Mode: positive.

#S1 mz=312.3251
strong (>30%): 256.262 [C16H34NO+] 312.325 [C20H42NO+ (precursor)]
-> The ion is C20H42NO+. Confidence 0.99. tR 672 s.
Candidates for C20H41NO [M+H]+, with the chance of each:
- N-tert-butylhexadecanamide, CCCCCCCCCCCCCCCC(=O)NC(C)(C)C, p=13%
- Palmitamide, N-isobutyl-, CCCCCCCCCCCCCCCC(=O)NCC(C)C, p=4%
- N-butylhexadecanamide, CCCCCCCCCCCCCCCC(=O)NCCCC, p=3%
- other, p=80%

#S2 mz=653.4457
strong (>30%): 100.112 [C6H14N+] 228.159 [C12H22NO3+] 285.216 [C15H29N2O3+] 299.232 [C16H31N2O3+] 313.247 [C17H33N2O3+] 327.227 [C17H31N2O4+] 341.242 [C18H33N2O4+]
medium (5-30%): 86.096 [C5H12N+] 146.117 [C7H16NO2+] 625.450 [C33H61N4O7+]
-> The ion is C34H61N4O8+. Class: Peptidomimetics. Confidence 1.00. tR 625 s.

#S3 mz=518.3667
strong (>30%): 159.064 [C7H11O4+] 381.298 [C23H41O4+] 518.372 [C27H52NO8+ (precursor)]
medium (5-30%): 265.252 [C18H33O+]
weak (<5%): 109.100 121.100 [C9H13+] 135.116 167.106 169.083 247.242
-> C27H52NO8+; most likely C27H48O8 as [M+NH4]+. No structure assigned. Confidence 0.98. tR 650 s.
Candidates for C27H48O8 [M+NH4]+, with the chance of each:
- 2,3-diacetyloxypropyl 12-acetyloxyoctadecanoate, CCCCCCC(CCCCCCCCCCC(=O)OCC(COC(C)=O)OC(C)=O)OC(C)=O, p=45%
- 1,3-diacetyloxypropan-2-yl 12-acetyloxyoctadecanoate, CCCCCCC(CCCCCCCCCCC(=O)OC(COC(C)=O)COC(C)=O)OC(C)=O, p=7%
- CCCCCCCC(CCCCCCCCCC(=O)OCC(COC(C)=O)OC(C)=O)OC(C)=O, p=6%
- 2,3-diacetyloxypropyl 9-acetyloxyoctadecanoate, CCCCCCCCCC(CCCCCCCC(=O)OCC(COC(C)=O)OC(C)=O)OC(C)=O, p=4%
- 1,3-diacetyloxypropan-2-yl 10-acetyloxyoctadecanoate, CCCCCCCCC(CCCCCCCCC(=O)OC(COC(C)=O)COC(C)=O)OC(C)=O, p=3%
- other, p=35%

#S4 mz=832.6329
strong (>30%): 89.059 [C4H9O2+] 133.085 [C6H13O3+]
medium (5-30%): 85.101 [C6H13+] 87.044 [C4H7O2+] 97.101 [C7H13+] 107.070 [C4H11O3+] 117.091 [C6H13O2+] 131.070 [C6H11O3+] 177.111 [C8H17O4+]
weak (<5%): 111.116 [C8H15+]
-> C42H90NO14+; most likely C42H86O14 as [M+NH4]+. No structure assigned. Confidence 0.95. tR 663 s.
Candidates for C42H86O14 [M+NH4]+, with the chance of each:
- CCCCCCCCCCCCCCCCOCCOCCOCCOCCOCCOCCOCCOCCOCCOCCOCCOCCOCCO, p=30%
- other, p=70%

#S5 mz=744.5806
strong (>30%): 89.059 [C4H9O2+] 133.085 [C6H13O3+]
medium (5-30%): 57.070 [C4H9+] 71.085 [C5H11+] 85.101 [C6H13+] 87.044 [C4H7O2+] 97.101 [C7H13+] 107.070 [C4H11O3+] 117.091 [C6H13O2+] 177.112 [C8H17O4+]
-> C38H82NO12+; most likely C38H78O12 as [M+NH4]+. No structure assigned. Class: Organooxygen compounds. Confidence 0.97. tR 665 s.
Candidates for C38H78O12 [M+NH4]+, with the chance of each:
- CCCCCCCCCCCCCCCCOCCOCCOCCOCCOCCOCCOCCOCCOCCOCCOCCO, p=44%
- other, p=56%

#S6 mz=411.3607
strong (>30%): 411.361 [C29H47O+ (precursor)]
medium (5-30%): 95.085 [C7H11+] 109.101 [C8H13+] 149.132 [C11H17+] 163.148 [C12H19+] 175.148 [C13H19+] 177.163 [C13H21+] 189.163 [C14H21+] 191.179 [C14H23+] 203.179 [C15H23+]
-> The ion is C29H47O+. Class: Prenol lipids. Confidence 1.00. tR 632 s.

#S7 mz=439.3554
strong (>30%): 191.179 [C14H23+] 203.179 [C15H23+] 217.194 [C16H25+] 393.350 [C29H45+] 439.360 [C30H47O2+ (precursor)]
medium (5-30%): 95.085 [C7H11+] 163.148 [C12H19+] 177.163 [C13H21+] 189.163 [C14H21+] 205.195 [C15H25+]
-> Neutral formula C30H48O3 ([M+H-H2O]+); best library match Ursolic acid, SMILES CC1CCC2(C(=O)O)CCC3(C)C(=CCC4C5(C)CCC(O)C(C)(C)C5CCC43C)C2C1C. The spectrum does not separate it from Oleanolic acid (CC1(C)CCC2(C(=O)O)CCC3(C)C(=CCC4C5(C)CCC(O)C(C)(C)C5CCC43C)C2C1). tR 631 s.

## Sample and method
Source given for the study: environmental samples
MS platform: LTQ Orbitrap Elite
Sample: material: sea spray aerosol on filter
Study: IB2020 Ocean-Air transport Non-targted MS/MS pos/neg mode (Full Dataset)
